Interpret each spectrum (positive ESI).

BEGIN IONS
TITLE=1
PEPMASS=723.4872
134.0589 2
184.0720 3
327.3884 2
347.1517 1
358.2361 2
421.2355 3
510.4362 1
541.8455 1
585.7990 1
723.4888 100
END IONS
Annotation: Not annotated. Retention time: 7.0 min.

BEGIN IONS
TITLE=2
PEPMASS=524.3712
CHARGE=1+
86.0967 5 C5H12N+
104.1068 27 C5H14NO+
105.1107 3
124.9992 4 C2H6O4P+
166.0616 2
184.0724 100 C5H15NO4P+
185.0756 7
341.3068 2
506.3604 5 C26H53NO6P+ (H2O lost)
524.3708 23 C26H55NO7P+ precursor
END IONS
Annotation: Lipid: LPC 18:0 (C26H54NO7P, [M+H]+). Retention time: 7.3 min.

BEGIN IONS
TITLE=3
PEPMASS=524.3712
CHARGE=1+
86.0968 4
104.1072 27 C5H14NO+
124.9992 4 C2H6O4P+
166.0621 2
184.0726 100 C5H15NO4P+
185.0759 6
258.1099 3
341.3056 3
506.3601 5 C26H53NO6P+ (H2O lost)
524.3707 18 C26H55NO7P+ precursor
END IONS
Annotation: Fragments are those of a lysophosphatidylcholine. Mass fits LPC 18:0, C26H54NO7P, as [M+H]+. Retention time: 7.4 min.

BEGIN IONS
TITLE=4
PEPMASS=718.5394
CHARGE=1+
71.0866 6 C5H11+
85.1013 7 C6H13+
165.1656 5
184.0741 25
265.2562 11
266.2541 5
339.2899 6 C21H39O3+
577.5207 100 C37H69O4+
578.5269 41
579.5303 6
END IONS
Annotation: Composition C39H77NO8P+; not identified further. Retention time: 7.5 min.

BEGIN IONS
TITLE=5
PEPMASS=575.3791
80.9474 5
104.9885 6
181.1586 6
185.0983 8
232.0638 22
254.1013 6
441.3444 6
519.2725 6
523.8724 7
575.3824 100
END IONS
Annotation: No annotation. Retention time: 7.7 min.

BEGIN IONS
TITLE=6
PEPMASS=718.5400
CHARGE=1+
95.0863 7 C7H11+
109.1013 7 C8H13+
184.0742 13
239.2368 6 C16H31O+
282.2765 5 C18H36NO+
313.2736 6 C19H37O3+
339.2898 6 C21H39O3+
577.5197 100 C37H69O4+
578.5233 46
579.5281 8
END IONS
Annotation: Composition C39H77NO8P+; not identified further. Retention time: 7.9 min.

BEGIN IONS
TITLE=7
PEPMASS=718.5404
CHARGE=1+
151.1466 3
184.0728 14 C5H15NO4P+
239.2376 9 C16H31O+
265.2550 5
282.2799 6 C18H36NO+
308.2970 5
313.2756 4
577.5213 100 C37H69O4+
578.5238 49
579.5302 14 C37H71O4+
END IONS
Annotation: Composition C39H77NO8P+; not identified further. Retention time: 7.9 min.

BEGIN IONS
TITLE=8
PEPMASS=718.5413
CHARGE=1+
109.1015 7 C8H13+
149.1363 5
151.1474 4
184.0733 12 C5H15NO4P+
265.2520 9 C18H33O+
282.2787 8 C18H36NO+
308.2983 5
577.5189 100 C37H69O4+
578.5226 29
579.5307 14 C37H71O4+
END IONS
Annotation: Composition C39H77NO8P+; not identified further. Retention time: 8.0 min.

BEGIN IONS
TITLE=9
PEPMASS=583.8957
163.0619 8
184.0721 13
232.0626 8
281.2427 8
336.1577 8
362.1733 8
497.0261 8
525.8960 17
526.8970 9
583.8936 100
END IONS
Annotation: No confident match or formula. Retention time: 8.1 min.

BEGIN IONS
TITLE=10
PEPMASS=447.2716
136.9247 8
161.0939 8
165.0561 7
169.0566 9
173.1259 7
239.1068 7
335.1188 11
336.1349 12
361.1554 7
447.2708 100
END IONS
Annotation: Unassigned. Retention time: 8.1 min.

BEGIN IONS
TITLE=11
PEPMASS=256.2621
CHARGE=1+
88.0753 10 C4H10NO+
95.0761 5
98.1038 6
102.0920 7 C5H12NO+
107.0871 5
109.1052 5
116.1061 9 C6H14NO+
176.0587 5
200.2005 5 C12H26NO+ (C4H8 lost)
256.2627 100 C16H34NO+ precursor
END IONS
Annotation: C16H34NO+; most likely C16H33NO as [M+H]+. No structure assigned. Retention time: 8.2 min.
Possible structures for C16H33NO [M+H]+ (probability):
Palmitamide, CCCCCCCCCCCCCCCC(N)=O, p=29%
none of these, p=71%

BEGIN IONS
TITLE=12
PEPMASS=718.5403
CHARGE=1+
109.0998 5 C8H13+
137.1324 3
184.0731 6 C5H15NO4P+
265.2534 6 C18H33O+
282.2805 3
308.2986 5
577.5203 100 C37H69O4+
578.5225 42
579.5261 12
716.4530 3
END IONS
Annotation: Composition C39H77NO8P+; not identified further. Retention time: 8.2 min.

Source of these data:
MS platform: impact
Preparation in this study: Cultures disrupted, extracted with 1:1 ethyl acetate/methanol, dried, resuspended in methanol with glycocholic acid; Bruker Maxis II qTOF, C18 column, 9 min water-acetonitrile gradient, positive ESI data-dependent MS/MS.
Run details: time: 72 h; run type: medium control; medium: SDSU artificial sputum medium; setting: static 24-well plate, 37 C
Project: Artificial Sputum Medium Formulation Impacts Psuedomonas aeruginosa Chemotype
